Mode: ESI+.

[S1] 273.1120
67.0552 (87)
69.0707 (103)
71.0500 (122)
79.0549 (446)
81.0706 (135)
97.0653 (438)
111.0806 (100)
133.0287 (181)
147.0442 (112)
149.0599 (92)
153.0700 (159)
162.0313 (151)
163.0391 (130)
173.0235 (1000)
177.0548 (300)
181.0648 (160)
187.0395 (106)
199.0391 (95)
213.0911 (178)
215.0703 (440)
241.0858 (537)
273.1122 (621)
The ion is C16H17O4+. Confidence 0.98. CE 27.5.
Fragment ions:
  67.0552 C5H7+
  69.0707 C5H9+
  71.0500 C4H7O+
  79.0549 C6H7+ (loss of C10H10O4)
  81.0706 C6H9+ (loss of C10H8O4)
  97.0653 C6H9O+ (loss of C10H8O3)
  111.0806 C7H11O+ (loss of C9H6O3)
  133.0287 C8H5O2+ (loss of C8H12O2)
  147.0442 C9H7O2+ (loss of C7H10O2)
  149.0599 C9H9O2+ (loss of C7H8O2)
  153.0700 C12H9+ (loss of C4H8O4)
  162.0313 C9H6O3+•
  163.0391 C9H7O3+ (loss of C7H10O)
  177.0548 C10H9O3+ (loss of C6H8O)
  181.0648 C13H9O+ (loss of C3H8O3)
  187.0395 C11H7O3+ (loss of C5H10O)
  199.0391 C12H7O3+ (loss of C4H10O)
  213.0911 C14H13O2+ (loss of C2H4O2)
  215.0703 C13H11O3+ (loss of C3H6O)
  241.0858 C15H13O3+ (loss of CH4O)
  273.1122 C16H17O4+ precursor

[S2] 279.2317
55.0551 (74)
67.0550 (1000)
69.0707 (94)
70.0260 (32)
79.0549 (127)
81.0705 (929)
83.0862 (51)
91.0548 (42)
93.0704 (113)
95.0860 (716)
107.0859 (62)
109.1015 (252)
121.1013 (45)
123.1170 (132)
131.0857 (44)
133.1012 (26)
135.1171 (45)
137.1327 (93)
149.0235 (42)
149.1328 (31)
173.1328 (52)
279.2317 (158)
The ion is C18H31O2+. Class: Fatty Acyls. Confidence 1.00. CE 27.5.
Fragment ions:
  55.0551 C4H7+
  67.0550 C5H7+
  69.0707 C5H9+
  79.0549 C6H7+
  81.0705 C6H9+ (loss of C12H22O2)
  83.0862 C6H11+ (loss of C12H20O2)
  91.0548 C7H7+ (loss of C11H24O2)
  93.0704 C7H9+ (loss of C11H22O2)
  95.0860 C7H11+ (loss of C11H20O2)
  107.0859 C8H11+ (loss of C10H20O2)
  109.1015 C8H13+ (loss of C10H18O2)
  121.1013 C9H13+ (loss of C9H18O2)
  123.1170 C9H15+ (loss of C9H16O2)
  131.0857 C10H11+ (loss of C8H20O2)
  135.1171 C10H15+ (loss of C8H16O2)
  137.1327 C10H17+ (loss of C8H14O2)
  279.2317 C18H31O2+ precursor

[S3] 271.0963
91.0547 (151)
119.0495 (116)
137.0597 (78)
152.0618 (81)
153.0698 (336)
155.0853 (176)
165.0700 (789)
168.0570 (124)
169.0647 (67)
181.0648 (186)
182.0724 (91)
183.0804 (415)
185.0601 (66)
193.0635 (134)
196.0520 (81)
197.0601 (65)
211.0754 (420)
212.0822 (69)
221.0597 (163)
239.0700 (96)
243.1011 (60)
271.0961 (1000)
Likely formula C16H14O4 ([M+H]+, ion C16H15O4+). Confidence 0.88. CE 27.5.
Possible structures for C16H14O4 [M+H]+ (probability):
  0.09 COc1cc(C=Cc2ccc(O)c(C=O)c2)ccc1O
  0.04 COc1cc(C=Cc2ccc(O)cc2)cc(C=O)c1O (in silico)
  0.87 not listed
Fragment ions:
  91.0547 C7H7+ (loss of C9H8O4)
  119.0495 C8H7O+ (loss of C8H8O3)
  137.0597 C8H9O2+ (loss of C8H6O2)
  152.0618 C12H8+•
  153.0698 C12H9+ (loss of C4H6O4)
  155.0853 C12H11+ (loss of C4H4O4)
  165.0700 C13H9+ (loss of C3H6O4)
  168.0570 C12H8O+•
  169.0647 C12H9O+ (loss of C4H6O3)
  181.0648 C13H9O+ (loss of C3H6O3)
  182.0724 C13H10O+•
  183.0804 C13H11O+ (loss of C3H4O3)
  185.0601 C12H9O2+ (loss of C4H6O2)
  196.0520 C13H8O2+•
  197.0601 C13H9O2+ (loss of C3H6O2)
  211.0754 C14H11O2+ (loss of C2H4O2)
  221.0597 C15H9O2+ (loss of CH6O2)
  239.0700 C15H11O3+ (loss of CH4O)
  243.1011 C15H15O3+ (loss of CO)
  271.0961 C16H15O4+ precursor

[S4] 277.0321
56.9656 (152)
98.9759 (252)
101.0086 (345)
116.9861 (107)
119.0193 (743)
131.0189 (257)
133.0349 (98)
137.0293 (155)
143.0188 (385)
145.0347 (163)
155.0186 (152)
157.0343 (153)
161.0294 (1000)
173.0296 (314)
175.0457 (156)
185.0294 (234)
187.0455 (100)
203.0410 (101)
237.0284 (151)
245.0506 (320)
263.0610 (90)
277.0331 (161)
No annotation. CE 27.5.

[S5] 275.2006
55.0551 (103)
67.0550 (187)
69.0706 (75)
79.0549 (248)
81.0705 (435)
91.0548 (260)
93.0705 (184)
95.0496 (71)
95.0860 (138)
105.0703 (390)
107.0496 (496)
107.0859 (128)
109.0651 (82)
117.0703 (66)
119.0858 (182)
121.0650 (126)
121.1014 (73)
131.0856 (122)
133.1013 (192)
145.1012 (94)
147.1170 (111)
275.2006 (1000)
The ion is C18H27O2+. Class: Fatty Acyls. Confidence 1.00. CE 27.5.
Fragment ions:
  55.0551 C4H7+
  67.0550 C5H7+
  69.0706 C5H9+
  79.0549 C6H7+ (loss of C12H20O2)
  81.0705 C6H9+ (loss of C12H18O2)
  91.0548 C7H7+ (loss of C11H20O2)
  93.0705 C7H9+ (loss of C11H18O2)
  95.0496 C6H7O+ (loss of C12H20O)
  95.0860 C7H11+ (loss of C11H16O2)
  105.0703 C8H9+ (loss of C10H18O2)
  107.0496 C7H7O+ (loss of C11H20O)
  107.0859 C8H11+ (loss of C10H16O2)
  109.0651 C7H9O+ (loss of C11H18O)
  117.0703 C9H9+ (loss of C9H18O2)
  119.0858 C9H11+ (loss of C9H16O2)
  121.0650 C8H9O+ (loss of C10H18O)
  121.1014 C9H13+ (loss of C9H14O2)
  131.0856 C10H11+ (loss of C8H16O2)
  133.1013 C10H13+ (loss of C8H14O2)
  145.1012 C11H13+ (loss of C7H14O2)
  147.1170 C11H15+ (loss of C7H12O2)
  275.2006 C18H27O2+ precursor

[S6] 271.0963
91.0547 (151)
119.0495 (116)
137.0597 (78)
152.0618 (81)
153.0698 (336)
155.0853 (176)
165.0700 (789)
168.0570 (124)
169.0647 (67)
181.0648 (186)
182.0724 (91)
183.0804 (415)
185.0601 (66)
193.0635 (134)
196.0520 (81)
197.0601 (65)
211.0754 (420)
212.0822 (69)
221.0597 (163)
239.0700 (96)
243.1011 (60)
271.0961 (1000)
Likely formula C16H14O4 ([M+H]+, ion C16H15O4+). Confidence 0.88. CE 27.5.
Possible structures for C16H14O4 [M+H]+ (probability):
  0.09 COc1cc(C=Cc2ccc(O)c(C=O)c2)ccc1O
  0.04 COc1cc(C=Cc2ccc(O)cc2)cc(C=O)c1O (in silico)
  0.87 not listed
Fragment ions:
  91.0547 C7H7+ (loss of C9H8O4)
  119.0495 C8H7O+ (loss of C8H8O3)
  137.0597 C8H9O2+ (loss of C8H6O2)
  152.0618 C12H8+•
  153.0698 C12H9+ (loss of C4H6O4)
  155.0853 C12H11+ (loss of C4H4O4)
  165.0700 C13H9+ (loss of C3H6O4)
  168.0570 C12H8O+•
  169.0647 C12H9O+ (loss of C4H6O3)
  181.0648 C13H9O+ (loss of C3H6O3)
  182.0724 C13H10O+•
  183.0804 C13H11O+ (loss of C3H4O3)
  185.0601 C12H9O2+ (loss of C4H6O2)
  196.0520 C13H8O2+•
  197.0601 C13H9O2+ (loss of C3H6O2)
  211.0754 C14H11O2+ (loss of C2H4O2)
  221.0597 C15H9O2+ (loss of CH6O2)
  239.0700 C15H11O3+ (loss of CH4O)
  243.1011 C15H15O3+ (loss of CO)
  271.0961 C16H15O4+ precursor

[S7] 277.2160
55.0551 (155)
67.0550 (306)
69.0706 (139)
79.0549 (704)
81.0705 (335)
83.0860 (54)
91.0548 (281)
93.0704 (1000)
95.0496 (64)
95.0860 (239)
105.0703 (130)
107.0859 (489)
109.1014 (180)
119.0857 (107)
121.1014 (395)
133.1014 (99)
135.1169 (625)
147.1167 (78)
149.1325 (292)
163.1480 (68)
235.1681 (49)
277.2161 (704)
Lipid FA 18:3;O (C18H30O3, [M+H-H2O]+), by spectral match. The places of the oxygens and of any double bond are not determined. Class: fatty acid. CE 27.5.
Fragment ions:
  55.0551 C4H7+
  67.0550 C5H7+
  69.0706 C5H9+
  79.0549 C6H7+ (loss of C12H22O2)
  81.0705 C6H9+ (loss of C12H20O2)
  83.0860 C6H11+ (loss of C12H18O2)
  91.0548 C7H7+ (loss of C11H22O2)
  93.0704 C7H9+ (loss of C11H20O2)
  95.0496 C6H7O+ (loss of C12H22O)
  95.0860 C7H11+ (loss of C11H18O2)
  105.0703 C8H9+ (loss of C10H20O2)
  107.0859 C8H11+ (loss of C10H18O2)
  109.1014 C8H13+ (loss of C10H16O2)
  119.0857 C9H11+ (loss of C9H18O2)
  121.1014 C9H13+ (loss of C9H16O2)
  133.1014 C10H13+ (loss of C8H16O2)
  135.1169 C10H15+ (loss of C8H14O2)
  147.1167 C11H15+ (loss of C7H14O2)
  149.1325 C11H17+ (loss of C7H12O2)
  163.1480 C12H19+ (loss of C6H10O2)
  277.2161 C18H29O2+ precursor

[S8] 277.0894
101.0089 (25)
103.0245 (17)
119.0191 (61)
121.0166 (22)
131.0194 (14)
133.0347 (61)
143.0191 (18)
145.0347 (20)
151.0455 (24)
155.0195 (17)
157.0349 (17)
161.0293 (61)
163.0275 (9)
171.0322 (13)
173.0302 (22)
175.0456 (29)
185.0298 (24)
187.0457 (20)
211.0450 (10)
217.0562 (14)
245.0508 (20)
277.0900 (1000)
Not annotated. CE 27.5.

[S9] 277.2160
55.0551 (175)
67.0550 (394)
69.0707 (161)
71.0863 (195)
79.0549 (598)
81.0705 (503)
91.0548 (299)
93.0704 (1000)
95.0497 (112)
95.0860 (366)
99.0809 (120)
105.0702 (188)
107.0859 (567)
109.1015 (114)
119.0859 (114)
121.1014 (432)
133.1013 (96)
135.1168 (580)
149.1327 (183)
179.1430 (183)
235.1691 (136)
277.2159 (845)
The ion is C18H29O2+. Confidence 1.00. CE 27.5.
Fragment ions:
  55.0551 C4H7+
  67.0550 C5H7+
  69.0707 C5H9+
  71.0863 C5H11+
  79.0549 C6H7+ (loss of C12H22O2)
  81.0705 C6H9+ (loss of C12H20O2)
  91.0548 C7H7+ (loss of C11H22O2)
  93.0704 C7H9+ (loss of C11H20O2)
  95.0497 C6H7O+ (loss of C12H22O)
  95.0860 C7H11+ (loss of C11H18O2)
  99.0809 C6H11O+ (loss of C12H18O)
  105.0702 C8H9+ (loss of C10H20O2)
  107.0859 C8H11+ (loss of C10H18O2)
  109.1015 C8H13+ (loss of C10H16O2)
  119.0859 C9H11+ (loss of C9H18O2)
  121.1014 C9H13+ (loss of C9H16O2)
  133.1013 C10H13+ (loss of C8H16O2)
  135.1168 C10H15+ (loss of C8H14O2)
  149.1327 C11H17+ (loss of C7H12O2)
  179.1430 C12H19O+ (loss of C6H10O)
  235.1691 C15H23O2+ (loss of C3H6)
  277.2159 C18H29O2+ precursor

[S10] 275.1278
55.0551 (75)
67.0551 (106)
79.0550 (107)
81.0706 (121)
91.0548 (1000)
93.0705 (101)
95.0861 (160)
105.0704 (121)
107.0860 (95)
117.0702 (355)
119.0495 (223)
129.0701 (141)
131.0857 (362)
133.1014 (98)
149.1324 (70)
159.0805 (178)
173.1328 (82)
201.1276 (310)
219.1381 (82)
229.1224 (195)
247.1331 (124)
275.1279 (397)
The ion is C16H19O4+. Confidence 1.00. CE 27.5.
Fragment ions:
  55.0551 C4H7+
  67.0551 C5H7+
  79.0550 C6H7+ (loss of C10H12O4)
  81.0706 C6H9+ (loss of C10H10O4)
  91.0548 C7H7+ (loss of C9H12O4)
  93.0705 C7H9+ (loss of C9H10O4)
  95.0861 C7H11+ (loss of C9H8O4)
  105.0704 C8H9+ (loss of C8H10O4)
  107.0860 C8H11+ (loss of C8H8O4)
  117.0702 C9H9+ (loss of C7H10O4)
  119.0495 C8H7O+ (loss of C8H12O3)
  129.0701 C10H9+ (loss of C6H10O4)
  131.0857 C10H11+ (loss of C6H8O4)
  133.1014 C10H13+ (loss of C6H6O4)
  159.0805 C11H11O+ (loss of C5H8O3)
  173.1328 C13H17+ (loss of C3H2O4)
  201.1276 C14H17O+ (loss of C2H2O3)
  219.1381 C14H19O2+ (loss of C2O2)
  229.1224 C15H17O2+ (loss of CH2O2)
  247.1331 C15H19O3+ (loss of CO)
  275.1279 C16H19O4+ precursor

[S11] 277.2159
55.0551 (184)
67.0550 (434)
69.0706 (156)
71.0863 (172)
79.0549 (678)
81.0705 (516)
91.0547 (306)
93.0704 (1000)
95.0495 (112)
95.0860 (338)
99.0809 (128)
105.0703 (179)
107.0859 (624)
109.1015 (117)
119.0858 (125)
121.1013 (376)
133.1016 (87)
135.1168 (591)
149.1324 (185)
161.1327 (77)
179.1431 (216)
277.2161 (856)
The ion is C18H29O2+. Confidence 1.00. CE 27.5.
Fragment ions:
  55.0551 C4H7+
  67.0550 C5H7+
  69.0706 C5H9+
  71.0863 C5H11+
  79.0549 C6H7+ (loss of C12H22O2)
  81.0705 C6H9+ (loss of C12H20O2)
  91.0547 C7H7+ (loss of C11H22O2)
  93.0704 C7H9+ (loss of C11H20O2)
  95.0495 C6H7O+ (loss of C12H22O)
  95.0860 C7H11+ (loss of C11H18O2)
  99.0809 C6H11O+ (loss of C12H18O)
  105.0703 C8H9+ (loss of C10H20O2)
  107.0859 C8H11+ (loss of C10H18O2)
  109.1015 C8H13+ (loss of C10H16O2)
  119.0858 C9H11+ (loss of C9H18O2)
  121.1013 C9H13+ (loss of C9H16O2)
  133.1016 C10H13+ (loss of C8H16O2)
  135.1168 C10H15+ (loss of C8H14O2)
  149.1324 C11H17+ (loss of C7H12O2)
  161.1327 C12H17+ (loss of C6H12O2)
  179.1431 C12H19O+ (loss of C6H10O)
  277.2161 C18H29O2+ precursor

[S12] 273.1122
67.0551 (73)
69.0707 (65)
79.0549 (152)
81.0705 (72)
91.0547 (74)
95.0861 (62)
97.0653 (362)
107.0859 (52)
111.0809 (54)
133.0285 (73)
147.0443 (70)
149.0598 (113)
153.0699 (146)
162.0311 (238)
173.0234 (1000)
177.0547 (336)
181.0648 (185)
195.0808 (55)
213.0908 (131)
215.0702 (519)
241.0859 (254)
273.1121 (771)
The ion is C16H17O4+. Confidence 0.98. CE 27.5.
Fragment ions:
  67.0551 C5H7+
  69.0707 C5H9+
  79.0549 C6H7+ (loss of C10H10O4)
  81.0705 C6H9+ (loss of C10H8O4)
  91.0547 C7H7+ (loss of C9H10O4)
  95.0861 C7H11+ (loss of C9H6O4)
  97.0653 C6H9O+ (loss of C10H8O3)
  107.0859 C8H11+ (loss of C8H6O4)
  111.0809 C7H11O+ (loss of C9H6O3)
  133.0285 C8H5O2+ (loss of C8H12O2)
  147.0443 C9H7O2+ (loss of C7H10O2)
  149.0598 C9H9O2+ (loss of C7H8O2)
  153.0699 C12H9+ (loss of C4H8O4)
  162.0311 C9H6O3+•
  177.0547 C10H9O3+ (loss of C6H8O)
  181.0648 C13H9O+ (loss of C3H8O3)
  195.0808 C14H11O+ (loss of C2H6O3)
  213.0908 C14H13O2+ (loss of C2H4O2)
  215.0702 C13H11O3+ (loss of C3H6O)
  241.0859 C15H13O3+ (loss of CH4O)
  273.1121 C16H17O4+ precursor

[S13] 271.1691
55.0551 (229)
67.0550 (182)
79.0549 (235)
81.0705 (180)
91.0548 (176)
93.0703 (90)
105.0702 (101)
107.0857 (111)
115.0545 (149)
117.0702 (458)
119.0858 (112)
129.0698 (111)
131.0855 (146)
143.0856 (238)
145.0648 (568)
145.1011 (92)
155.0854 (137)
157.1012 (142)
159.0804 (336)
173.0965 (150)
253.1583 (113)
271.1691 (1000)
The ion is C18H23O2+. Confidence 1.00. CE 27.5.
Fragment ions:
  55.0551 C4H7+
  67.0550 C5H7+
  79.0549 C6H7+ (loss of C12H16O2)
  81.0705 C6H9+ (loss of C12H14O2)
  91.0548 C7H7+ (loss of C11H16O2)
  93.0703 C7H9+ (loss of C11H14O2)
  105.0702 C8H9+ (loss of C10H14O2)
  107.0857 C8H11+ (loss of C10H12O2)
  115.0545 C9H7+ (loss of C9H16O2)
  117.0702 C9H9+ (loss of C9H14O2)
  119.0858 C9H11+ (loss of C9H12O2)
  129.0698 C10H9+ (loss of C8H14O2)
  131.0855 C10H11+ (loss of C8H12O2)
  143.0856 C11H11+ (loss of C7H12O2)
  145.0648 C10H9O+ (loss of C8H14O)
  145.1011 C11H13+ (loss of C7H10O2)
  155.0854 C12H11+ (loss of C6H12O2)
  157.1012 C12H13+ (loss of C6H10O2)
  159.0804 C11H11O+ (loss of C7H12O)
  173.0965 C12H13O+ (loss of C6H10O)
  253.1583 C18H21O+ (loss of H2O)
  271.1691 C18H23O2+ precursor

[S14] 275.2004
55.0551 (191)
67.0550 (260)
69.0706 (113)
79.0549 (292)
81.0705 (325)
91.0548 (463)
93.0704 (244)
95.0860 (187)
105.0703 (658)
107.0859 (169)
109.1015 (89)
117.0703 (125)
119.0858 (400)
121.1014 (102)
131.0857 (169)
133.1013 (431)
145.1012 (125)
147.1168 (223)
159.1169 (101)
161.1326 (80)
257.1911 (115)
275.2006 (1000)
The ion is C18H27O2+. Class: Fatty Acyls. Confidence 1.00. CE 27.5.
Fragment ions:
  55.0551 C4H7+
  67.0550 C5H7+
  69.0706 C5H9+
  79.0549 C6H7+ (loss of C12H20O2)
  81.0705 C6H9+ (loss of C12H18O2)
  91.0548 C7H7+ (loss of C11H20O2)
  93.0704 C7H9+ (loss of C11H18O2)
  95.0860 C7H11+ (loss of C11H16O2)
  105.0703 C8H9+ (loss of C10H18O2)
  107.0859 C8H11+ (loss of C10H16O2)
  109.1015 C8H13+ (loss of C10H14O2)
  117.0703 C9H9+ (loss of C9H18O2)
  119.0858 C9H11+ (loss of C9H16O2)
  121.1014 C9H13+ (loss of C9H14O2)
  131.0857 C10H11+ (loss of C8H16O2)
  133.1013 C10H13+ (loss of C8H14O2)
  145.1012 C11H13+ (loss of C7H14O2)
  147.1168 C11H15+ (loss of C7H12O2)
  159.1169 C12H15+ (loss of C6H12O2)
  161.1326 C12H17+ (loss of C6H10O2)
  257.1911 C18H25O+ (loss of H2O)
  275.2006 C18H27O2+ precursor

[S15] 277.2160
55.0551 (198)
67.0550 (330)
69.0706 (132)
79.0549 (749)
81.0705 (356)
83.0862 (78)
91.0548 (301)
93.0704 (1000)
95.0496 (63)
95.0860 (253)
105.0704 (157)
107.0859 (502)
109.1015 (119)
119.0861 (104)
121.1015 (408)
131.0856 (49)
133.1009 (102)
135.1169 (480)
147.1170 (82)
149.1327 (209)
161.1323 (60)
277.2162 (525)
[M+H-H2O]+ of FA 18:3;O, C18H30O3; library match, given at the level the spectrum supports. Class: fatty acid. CE 27.5.
Fragment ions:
  55.0551 C4H7+
  67.0550 C5H7+
  69.0706 C5H9+
  79.0549 C6H7+ (loss of C12H22O2)
  81.0705 C6H9+ (loss of C12H20O2)
  83.0862 C6H11+ (loss of C12H18O2)
  91.0548 C7H7+ (loss of C11H22O2)
  93.0704 C7H9+ (loss of C11H20O2)
  95.0496 C6H7O+ (loss of C12H22O)
  95.0860 C7H11+ (loss of C11H18O2)
  105.0704 C8H9+ (loss of C10H20O2)
  107.0859 C8H11+ (loss of C10H18O2)
  109.1015 C8H13+ (loss of C10H16O2)
  119.0861 C9H11+ (loss of C9H18O2)
  121.1015 C9H13+ (loss of C9H16O2)
  131.0856 C10H11+ (loss of C8H18O2)
  133.1009 C10H13+ (loss of C8H16O2)
  135.1169 C10H15+ (loss of C8H14O2)
  147.1170 C11H15+ (loss of C7H14O2)
  149.1327 C11H17+ (loss of C7H12O2)
  161.1323 C12H17+ (loss of C6H12O2)
  277.2162 C18H29O2+ precursor

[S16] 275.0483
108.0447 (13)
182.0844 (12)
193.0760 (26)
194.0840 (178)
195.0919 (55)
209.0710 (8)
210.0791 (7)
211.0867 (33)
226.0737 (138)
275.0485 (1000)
[M+H]+ of Ensulizole (C13H10N2O3S); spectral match. O=S(=O)(O)c1ccc2[nH]c(-c3ccccc3)nc2c1. CE 27.5.
Fragment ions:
  108.0447 C6H6NO+ (loss of C7H5NO2S)
  193.0760 C13H9N2+ (piece *c1ccc2[nH]c(-c3ccccc3)nc2c1)
  194.0840 C13H10N2+•
  195.0919 C13H11N2+ (piece *c1ccc2[nH]c(-c3ccccc3)nc2c1)
  211.0867 C13H11N2O+ (loss of O2S)
  226.0737 C13H10N2O2+•
  275.0485 C13H11N2O3S+ precursor

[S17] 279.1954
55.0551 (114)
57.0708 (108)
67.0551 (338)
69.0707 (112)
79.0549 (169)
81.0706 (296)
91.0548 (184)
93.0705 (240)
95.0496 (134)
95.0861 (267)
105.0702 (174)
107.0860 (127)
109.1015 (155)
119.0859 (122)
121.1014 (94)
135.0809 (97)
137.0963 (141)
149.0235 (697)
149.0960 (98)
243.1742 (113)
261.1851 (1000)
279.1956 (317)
The ion is C17H27O3+. Confidence 1.00. CE 27.5.
Fragment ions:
  55.0551 C4H7+
  57.0708 C4H9+
  67.0551 C5H7+
  69.0707 C5H9+
  79.0549 C6H7+
  81.0706 C6H9+ (loss of C11H18O3)
  91.0548 C7H7+ (loss of C10H20O3)
  93.0705 C7H9+ (loss of C10H18O3)
  95.0496 C6H7O+ (loss of C11H20O2)
  95.0861 C7H11+ (loss of C10H16O3)
  105.0702 C8H9+ (loss of C9H18O3)
  107.0860 C8H11+ (loss of C9H16O3)
  109.1015 C8H13+ (loss of C9H14O3)
  119.0859 C9H11+ (loss of C8H16O3)
  121.1014 C9H13+ (loss of C8H14O3)
  135.0809 C9H11O+ (loss of C8H16O2)
  137.0963 C9H13O+ (loss of C8H14O2)
  149.0960 C10H13O+ (loss of C7H14O2)
  243.1742 C17H23O+ (loss of 2 H2O)
  261.1851 C17H25O2+ (loss of H2O)
  279.1956 C17H27O3+ precursor

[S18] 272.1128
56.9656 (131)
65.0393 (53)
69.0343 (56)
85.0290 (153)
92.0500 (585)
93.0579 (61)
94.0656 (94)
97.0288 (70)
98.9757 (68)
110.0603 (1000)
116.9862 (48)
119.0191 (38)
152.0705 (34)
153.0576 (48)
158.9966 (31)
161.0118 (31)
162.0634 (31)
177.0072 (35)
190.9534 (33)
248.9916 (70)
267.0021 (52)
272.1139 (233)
Likely formula C12H17NO6 ([M+H]+, ion C12H18NO6+). Confidence 0.94. CE 27.5.
Fragment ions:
  65.0393 C5H5+
  69.0343 C4H5O+
  85.0290 C4H5O2+ (loss of C8H13NO4)
  92.0500 C6H6N+ (loss of C6H12O6)
  94.0656 C6H8N+ (loss of C6H10O6)
  97.0288 C5H5O2+ (loss of C7H13NO4)
  110.0603 C6H8NO+ (loss of C6H10O5)
  272.1139 C12H18NO6+ precursor

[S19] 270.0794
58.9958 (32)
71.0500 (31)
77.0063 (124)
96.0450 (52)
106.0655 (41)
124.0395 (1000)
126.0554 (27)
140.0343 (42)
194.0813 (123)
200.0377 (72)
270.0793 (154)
The ion is C12H16NO4S+. Confidence 0.94. CE 27.5.
Fragment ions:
  77.0063 C2H5OS+ (loss of C10H11NO3)
  96.0450 C5H6NO+ (loss of C7H10O3S)
  106.0655 C7H8N+ (loss of C5H8O4S)
  124.0395 C6H6NO2+ (loss of C6H10O2S)
  140.0343 C6H6NO3+ (loss of C6H10OS)
  194.0813 C10H12NO3+ (loss of C2H4OS)
  200.0377 C8H10NO3S+ (loss of C4H6O)
  270.0793 C12H16NO4S+ precursor

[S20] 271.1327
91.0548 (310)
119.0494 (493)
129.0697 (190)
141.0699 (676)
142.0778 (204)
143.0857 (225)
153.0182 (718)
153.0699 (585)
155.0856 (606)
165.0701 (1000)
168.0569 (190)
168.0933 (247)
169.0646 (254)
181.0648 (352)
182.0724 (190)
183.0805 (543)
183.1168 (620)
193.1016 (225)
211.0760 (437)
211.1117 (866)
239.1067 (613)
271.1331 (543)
The ion is C17H19O3+. Confidence 0.99. CE 27.5.
Fragment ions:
  91.0548 C7H7+ (loss of C10H12O3)
  119.0494 C8H7O+ (loss of C9H12O2)
  129.0697 C10H9+ (loss of C7H10O3)
  141.0699 C11H9+ (loss of C6H10O3)
  142.0778 C11H10+•
  143.0857 C11H11+ (loss of C6H8O3)
  153.0699 C12H9+ (loss of C5H10O3)
  155.0856 C12H11+ (loss of C5H8O3)
  165.0701 C13H9+ (loss of C4H10O3)
  168.0569 C12H8O+•
  168.0933 C13H12+•
  169.0646 C12H9O+ (loss of C5H10O2)
  181.0648 C13H9O+ (loss of C4H10O2)
  182.0724 C13H10O+•
  183.0805 C13H11O+ (loss of C4H8O2)
  183.1168 C14H15+ (loss of C3H4O3)
  193.1016 C15H13+ (loss of C2H6O3)
  211.0760 C14H11O2+ (loss of C3H8O)
  211.1117 C15H15O+ (loss of C2H4O2)
  239.1067 C16H15O2+ (loss of CH4O)
  271.1331 C17H19O3+ precursor

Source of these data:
Study organism: Lonicera japonica
Instrument: Q Exactive
Title: Reference metabolome of Lonicera japonica, several tissues, redundant spectra removed
